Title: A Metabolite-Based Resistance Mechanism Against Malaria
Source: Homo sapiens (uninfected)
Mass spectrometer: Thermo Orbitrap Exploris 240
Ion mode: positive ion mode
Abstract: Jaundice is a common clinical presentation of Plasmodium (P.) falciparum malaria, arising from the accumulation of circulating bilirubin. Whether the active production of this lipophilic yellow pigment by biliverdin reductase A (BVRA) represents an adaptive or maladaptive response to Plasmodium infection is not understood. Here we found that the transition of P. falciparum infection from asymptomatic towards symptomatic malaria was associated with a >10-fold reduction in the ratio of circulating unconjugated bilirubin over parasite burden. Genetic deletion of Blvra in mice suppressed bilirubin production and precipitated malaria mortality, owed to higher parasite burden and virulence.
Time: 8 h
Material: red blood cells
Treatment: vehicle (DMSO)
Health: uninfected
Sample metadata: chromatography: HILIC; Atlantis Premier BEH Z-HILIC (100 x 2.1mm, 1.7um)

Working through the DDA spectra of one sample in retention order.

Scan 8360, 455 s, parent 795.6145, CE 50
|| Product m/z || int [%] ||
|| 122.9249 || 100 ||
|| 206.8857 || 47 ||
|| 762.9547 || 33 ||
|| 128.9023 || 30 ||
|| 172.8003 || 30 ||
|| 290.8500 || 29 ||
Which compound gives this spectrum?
Not annotated.

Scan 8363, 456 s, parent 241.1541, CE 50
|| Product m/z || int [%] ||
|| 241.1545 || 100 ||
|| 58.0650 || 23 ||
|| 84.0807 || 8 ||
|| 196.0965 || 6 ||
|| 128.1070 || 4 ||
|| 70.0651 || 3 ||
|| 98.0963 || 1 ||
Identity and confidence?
Composition C12H21N2O3+; not identified further.
Fragment ions: 58.0650 = C3H8N+ | 70.0651 = C4H8N+ | 84.0807 = C5H10N+ | 98.0963 = C6H12N+ | 128.1070 = C7H14NO+ | 196.0965 = C10H14NO3+ | 241.1545 = C12H21N2O3+ precursor
Chance of each structure: N,N-dimethyl-prolyl-proline, C[N+]1(C)CCCC1C(=O)N1CCCC1C(=O)O as [M]+, p=30% | CN(C)CCC=CC(=O)N1CCCC1C(=O)O as [M+H]+ (in silico), p=3% | not listed, p=67%

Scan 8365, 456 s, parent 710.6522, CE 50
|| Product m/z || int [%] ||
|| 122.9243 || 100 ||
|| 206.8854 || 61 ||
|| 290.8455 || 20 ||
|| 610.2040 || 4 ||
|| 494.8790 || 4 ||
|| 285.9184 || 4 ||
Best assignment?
Not annotated.

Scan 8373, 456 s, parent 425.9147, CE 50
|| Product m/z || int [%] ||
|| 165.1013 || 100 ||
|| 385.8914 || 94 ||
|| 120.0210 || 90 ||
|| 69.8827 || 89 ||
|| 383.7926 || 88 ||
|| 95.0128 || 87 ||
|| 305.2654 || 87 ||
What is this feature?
Unassigned.

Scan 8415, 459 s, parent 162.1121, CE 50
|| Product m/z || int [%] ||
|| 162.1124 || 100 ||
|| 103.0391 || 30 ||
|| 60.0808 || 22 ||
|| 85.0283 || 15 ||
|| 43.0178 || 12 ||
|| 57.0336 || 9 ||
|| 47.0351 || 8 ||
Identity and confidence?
Composition C7H16NO3+; not identified further. Class: Organonitrogen compounds.
Fragment ions: 43.0178 = C2H3O+ | 57.0336 = C3H5O+ | 60.0808 = C3H10N+ | 85.0283 = C4H5O2+ | 103.0391 = C4H7O3+ | 162.1124 = C7H16NO3+ precursor

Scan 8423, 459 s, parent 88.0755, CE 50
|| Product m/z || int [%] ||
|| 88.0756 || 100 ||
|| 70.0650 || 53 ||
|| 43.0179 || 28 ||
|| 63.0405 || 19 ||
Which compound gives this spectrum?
Composition C4H10NO+; not identified further. Possibly formed in the source.
Fragment ions: 43.0179 = C2H3O+ | 70.0650 = C4H8N+ | 88.0756 = C4H10NO+ precursor

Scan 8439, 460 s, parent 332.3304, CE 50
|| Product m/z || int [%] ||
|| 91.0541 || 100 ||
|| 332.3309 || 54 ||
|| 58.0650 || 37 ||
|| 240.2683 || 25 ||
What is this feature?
[M]+ of C23H42N: Benzyl-dimethyl-tetradecylammonium, CCCCCCCCCCCCCC[N+](C)(C)Cc1ccccc1, or an isomer much like it. Class: Benzene and substituted derivatives.
Fragment ions: 58.0650 = C3H8N+ | 91.0541 = C7H7+ | 240.2683 = C16H34N+ | 332.3309 = C23H42N+ precursor
Chance of each structure for C23H42N [M]+: Benzyl-dimethyl-tetradecylammonium, CCCCCCCCCCCCCC[N+](C)(C)Cc1ccccc1, p=97% | not listed, p=3%

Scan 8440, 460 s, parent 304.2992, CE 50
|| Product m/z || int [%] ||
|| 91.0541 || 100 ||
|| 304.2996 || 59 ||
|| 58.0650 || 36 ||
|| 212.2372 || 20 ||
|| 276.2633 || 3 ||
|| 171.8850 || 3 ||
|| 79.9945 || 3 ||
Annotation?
[M]+ of C21H38N: Benzododecinium, CCCCCCCCCCCC[N+](C)(C)Cc1ccccc1, or an isomer much like it. Class: Benzene and substituted derivatives.
Fragment ions: 58.0650 = C3H8N+ | 91.0541 = C7H7+ | 212.2372 = C14H30N+ | 304.2996 = C21H38N+ precursor
Chance of each structure for C21H38N [M]+: Benzododecinium, CCCCCCCCCCCC[N+](C)(C)Cc1ccccc1, p=97% | not listed, p=3%

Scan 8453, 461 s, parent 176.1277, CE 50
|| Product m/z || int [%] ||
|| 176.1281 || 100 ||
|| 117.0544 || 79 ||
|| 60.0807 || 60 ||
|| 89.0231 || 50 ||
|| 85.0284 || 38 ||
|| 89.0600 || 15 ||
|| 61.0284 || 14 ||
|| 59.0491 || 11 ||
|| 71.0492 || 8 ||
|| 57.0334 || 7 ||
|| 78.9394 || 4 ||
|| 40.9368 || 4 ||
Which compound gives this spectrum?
Composition C8H18NO3+; not identified further.
Fragment ions: 57.0334 = C3H5O+ | 59.0491 = C3H7O+ | 60.0807 = C3H10N+ | 61.0284 = C2H5O2+ | 71.0492 = C4H7O+ | 85.0284 = C4H5O2+ | 89.0231 = C3H5O3+ | 89.0600 = C4H9O2+ | 117.0544 = C5H9O3+ | 176.1281 = C8H18NO3+ precursor

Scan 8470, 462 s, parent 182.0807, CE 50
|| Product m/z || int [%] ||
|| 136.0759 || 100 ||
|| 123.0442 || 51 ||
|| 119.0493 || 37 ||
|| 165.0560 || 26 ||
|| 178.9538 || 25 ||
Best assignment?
Ion C9H12NO3+, likely [M+H]+ of C9H11NO3; structure open.
Fragment ions: 119.0493 = C8H7O+ | 123.0442 = C7H7O2+ | 136.0759 = C8H10NO+
Chance of each structure for C9H11NO3 [M+H]+: Tyrosine, NC(Cc1ccc(O)cc1)C(=O)O, p=30% | o-Tyrosine, NC(Cc1ccccc1O)C(=O)O, p=9% | 2-[(2-hydroxyphenyl)methylamino]acetic acid, O=C(O)CNCc1ccccc1O, p=4% | not listed, p=57%

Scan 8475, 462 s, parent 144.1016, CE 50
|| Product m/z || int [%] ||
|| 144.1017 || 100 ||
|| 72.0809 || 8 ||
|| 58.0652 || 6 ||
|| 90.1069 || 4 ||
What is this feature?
Composition C7H14NO2+; not identified further.
Fragment ions: 58.0652 = C3H8N+ | 72.0809 = C4H10N+ | 144.1017 = C7H14NO2+ precursor

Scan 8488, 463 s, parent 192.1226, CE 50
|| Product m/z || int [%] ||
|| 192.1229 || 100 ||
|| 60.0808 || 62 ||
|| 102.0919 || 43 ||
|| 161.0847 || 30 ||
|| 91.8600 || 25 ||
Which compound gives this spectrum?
Composition C8H18NO4+; not identified further.
Fragment ions: 60.0808 = C3H10N+ | 102.0919 = C5H12NO+ | 192.1229 = C8H18NO4+ precursor
